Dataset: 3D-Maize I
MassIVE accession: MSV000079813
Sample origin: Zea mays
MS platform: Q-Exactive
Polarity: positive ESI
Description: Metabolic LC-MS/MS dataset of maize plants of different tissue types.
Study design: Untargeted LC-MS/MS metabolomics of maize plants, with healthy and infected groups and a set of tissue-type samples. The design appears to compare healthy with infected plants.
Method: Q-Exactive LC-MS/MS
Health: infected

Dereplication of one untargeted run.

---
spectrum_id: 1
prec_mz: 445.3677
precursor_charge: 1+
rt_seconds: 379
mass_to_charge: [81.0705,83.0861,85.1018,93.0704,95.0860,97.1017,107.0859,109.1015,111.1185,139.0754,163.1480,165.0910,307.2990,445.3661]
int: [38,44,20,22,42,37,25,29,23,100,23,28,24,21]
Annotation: Ion formula C29H49O3+; adduct and structure open. Estimated probability 0.98.
Structure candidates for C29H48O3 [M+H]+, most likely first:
  Cc1c(C)c2c(c(C=O)c1O)CCC(C)(CCCC(C)CCCC(C)CCCC(C)C)O2 (0.08)
  CC(=CCC1=C(C)C(=O)C2(C)OC2(C)C1=O)CCCC(C)CCCC(C)CCCC(C)C (0.04)
  none of these (0.88)
Peak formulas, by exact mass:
  81.0705: C6H9+
  83.0861: C6H11+
  85.1018: C6H13+
  93.0704: C7H9+
  95.0860: C7H11+
  97.1017: C7H13+
  107.0859: C8H11+
  109.1015: C8H13+
  139.0754: C8H11O2+
  163.1480: C12H19+
  165.0910: C10H13O2+
  307.2990: C21H39O+ loss of C8H10O2
  445.3661: precursor

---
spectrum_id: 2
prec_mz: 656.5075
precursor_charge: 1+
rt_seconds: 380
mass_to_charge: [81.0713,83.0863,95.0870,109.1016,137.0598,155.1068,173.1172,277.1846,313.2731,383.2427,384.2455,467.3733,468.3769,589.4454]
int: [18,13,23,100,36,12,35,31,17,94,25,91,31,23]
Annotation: Ion formula C37H70NO8+; adduct and structure open. Estimated probability 0.99.
Peak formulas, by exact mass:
  83.0863: C6H11+
  109.1016: C8H13+
  137.0598: C8H9O2+
  155.1068: C9H15O2+
  173.1172: C9H17O3+
  277.1846: C20H23N+•
  313.2731: C19H37O3+
  383.2427: C21H35O6+
  467.3733: C28H51O5+ loss of C9H19NO3
  589.4454: C36H61O6+ loss of CH9NO2

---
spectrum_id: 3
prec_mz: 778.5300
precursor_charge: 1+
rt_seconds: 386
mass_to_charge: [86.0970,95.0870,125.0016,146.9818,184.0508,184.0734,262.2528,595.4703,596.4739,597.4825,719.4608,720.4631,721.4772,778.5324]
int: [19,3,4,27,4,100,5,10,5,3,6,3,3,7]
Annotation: Not annotated.

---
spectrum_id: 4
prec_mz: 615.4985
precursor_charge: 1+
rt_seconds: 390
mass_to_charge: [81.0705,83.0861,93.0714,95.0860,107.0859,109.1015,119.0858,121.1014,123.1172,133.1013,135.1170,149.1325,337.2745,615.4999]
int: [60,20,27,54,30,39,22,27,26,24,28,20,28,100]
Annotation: Ion formula C39H67O5+; adduct and structure open. Class: Glycerolipids. Estimated probability 0.99.
Peak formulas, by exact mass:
  81.0705: C6H9+
  83.0861: C6H11+
  95.0860: C7H11+
  107.0859: C8H11+
  109.1015: C8H13+
  119.0858: C9H11+
  121.1014: C9H13+
  123.1172: C9H15+
  133.1013: C10H13+
  135.1170: C10H15+
  149.1325: C11H17+
  337.2745: C21H37O3+
  615.4999: precursor

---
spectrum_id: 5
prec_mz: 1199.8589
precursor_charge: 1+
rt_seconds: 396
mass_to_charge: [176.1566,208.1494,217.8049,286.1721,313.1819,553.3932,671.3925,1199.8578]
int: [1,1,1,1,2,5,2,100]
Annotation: Not annotated.

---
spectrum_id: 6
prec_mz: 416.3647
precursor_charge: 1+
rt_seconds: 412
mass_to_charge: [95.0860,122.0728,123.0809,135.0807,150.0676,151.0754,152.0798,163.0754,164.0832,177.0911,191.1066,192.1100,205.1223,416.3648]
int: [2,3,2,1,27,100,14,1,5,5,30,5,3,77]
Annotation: Unknown.

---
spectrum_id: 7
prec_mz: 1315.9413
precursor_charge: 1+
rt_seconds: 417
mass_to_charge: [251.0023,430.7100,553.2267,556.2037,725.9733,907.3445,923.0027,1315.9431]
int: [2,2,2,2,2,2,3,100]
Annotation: No confident match or formula.

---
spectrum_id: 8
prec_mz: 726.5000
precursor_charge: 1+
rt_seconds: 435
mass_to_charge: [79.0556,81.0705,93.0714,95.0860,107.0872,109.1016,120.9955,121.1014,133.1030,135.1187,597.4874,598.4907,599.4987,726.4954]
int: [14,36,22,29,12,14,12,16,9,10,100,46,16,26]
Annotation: Ion formula C38H74NNaO8P+; adduct and structure open. Another ion of the same compound would help confirm this. Estimated probability 0.95.
Peak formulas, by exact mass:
  81.0705: C6H9+
  95.0860: C7H11+
  109.1016: C8H13+
  121.1014: C9H13+

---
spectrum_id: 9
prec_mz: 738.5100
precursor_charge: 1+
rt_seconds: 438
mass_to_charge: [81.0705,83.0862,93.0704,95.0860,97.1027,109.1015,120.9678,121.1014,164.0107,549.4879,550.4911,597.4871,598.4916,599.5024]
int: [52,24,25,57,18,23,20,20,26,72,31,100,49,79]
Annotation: Level 3: PE 36:5 | C41H72NO8P | [M+H]+.
Peak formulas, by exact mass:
  81.0705: C6H9+
  83.0862: C6H11+
  93.0704: C7H9+
  95.0860: C7H11+
  109.1015: C8H13+
  120.9678: C2H2O4P+
  121.1014: C9H13+
  164.0107: C4H7NO4P+
  549.4879: C35H65O4+ loss of C6H8NO4P
  599.5024: C39H67O4+ loss of C2H6NO4P

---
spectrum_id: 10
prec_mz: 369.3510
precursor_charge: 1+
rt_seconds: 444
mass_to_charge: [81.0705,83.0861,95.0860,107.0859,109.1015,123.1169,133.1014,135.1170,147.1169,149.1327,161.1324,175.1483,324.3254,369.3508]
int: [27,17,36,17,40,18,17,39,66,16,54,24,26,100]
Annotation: Ion formula C27H45+; adduct and structure open. Estimated probability 1.00.
Peak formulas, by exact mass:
  81.0705: C6H9+
  83.0861: C6H11+
  95.0860: C7H11+
  107.0859: C8H11+
  109.1015: C8H13+
  123.1169: C9H15+
  133.1014: C10H13+
  135.1170: C10H15+
  147.1169: C11H15+
  149.1327: C11H17+
  161.1324: C12H17+
  175.1483: C13H19+ loss of C14H26
  369.3508: precursor

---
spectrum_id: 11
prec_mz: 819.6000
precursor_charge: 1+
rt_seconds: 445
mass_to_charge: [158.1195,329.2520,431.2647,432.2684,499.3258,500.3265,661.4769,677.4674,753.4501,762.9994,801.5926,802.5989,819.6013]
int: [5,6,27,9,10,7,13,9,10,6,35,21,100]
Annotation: Unassigned.

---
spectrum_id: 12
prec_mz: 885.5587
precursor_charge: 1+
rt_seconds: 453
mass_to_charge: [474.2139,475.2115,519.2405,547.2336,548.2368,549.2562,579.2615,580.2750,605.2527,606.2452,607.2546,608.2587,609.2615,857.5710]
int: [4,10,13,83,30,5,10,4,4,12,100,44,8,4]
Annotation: No annotation.

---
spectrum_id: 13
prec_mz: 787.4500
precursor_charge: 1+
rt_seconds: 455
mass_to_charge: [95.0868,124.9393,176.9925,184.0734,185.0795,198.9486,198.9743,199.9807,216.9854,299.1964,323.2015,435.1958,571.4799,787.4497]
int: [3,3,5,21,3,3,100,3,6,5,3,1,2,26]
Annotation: No annotation.

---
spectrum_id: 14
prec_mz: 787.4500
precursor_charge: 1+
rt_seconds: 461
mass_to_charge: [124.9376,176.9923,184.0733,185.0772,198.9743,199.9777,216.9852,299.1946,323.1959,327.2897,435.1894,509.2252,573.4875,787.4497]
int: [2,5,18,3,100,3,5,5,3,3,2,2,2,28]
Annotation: Not annotated.

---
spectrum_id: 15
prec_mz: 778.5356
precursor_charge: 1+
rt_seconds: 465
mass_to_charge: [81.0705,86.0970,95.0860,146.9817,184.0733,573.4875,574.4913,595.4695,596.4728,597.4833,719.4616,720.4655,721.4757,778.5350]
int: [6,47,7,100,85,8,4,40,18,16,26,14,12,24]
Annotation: Ion formula C42H78NNaO8P+; adduct and structure open. Class: Glycerophospholipids. Estimated probability 0.97.
Peak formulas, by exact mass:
  81.0705: C6H9+
  86.0970: C5H12N+
  95.0860: C7H11+
  146.9817: C2H5NaO4P+
  719.4616: C39H69NaO8P+ loss of C3H9N
  721.4757: C39H71NaO8P+ loss of C3H7N
  778.5350: precursor

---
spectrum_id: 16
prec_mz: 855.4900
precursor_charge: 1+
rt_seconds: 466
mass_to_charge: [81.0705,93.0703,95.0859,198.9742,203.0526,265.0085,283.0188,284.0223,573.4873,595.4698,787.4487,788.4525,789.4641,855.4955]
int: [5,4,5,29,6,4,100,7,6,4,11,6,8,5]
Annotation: No confident match or formula.

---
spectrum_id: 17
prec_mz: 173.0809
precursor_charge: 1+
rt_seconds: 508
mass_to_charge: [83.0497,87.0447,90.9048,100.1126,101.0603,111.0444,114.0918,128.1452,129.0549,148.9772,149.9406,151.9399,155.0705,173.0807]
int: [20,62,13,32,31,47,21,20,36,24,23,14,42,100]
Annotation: Ion formula C8H13O4+; adduct and structure open. Estimated probability 0.99.
Peak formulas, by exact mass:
  83.0497: C5H7O+ loss of C3H6O3
  87.0447: C4H7O2+ loss of C4H6O2
  101.0603: C5H9O2+ loss of C3H4O2
  111.0444: C6H7O2+ loss of C2H6O2
  129.0549: C6H9O3+ loss of C2H4O
  155.0705: C8H11O3+ loss of H2O
  173.0807: precursor
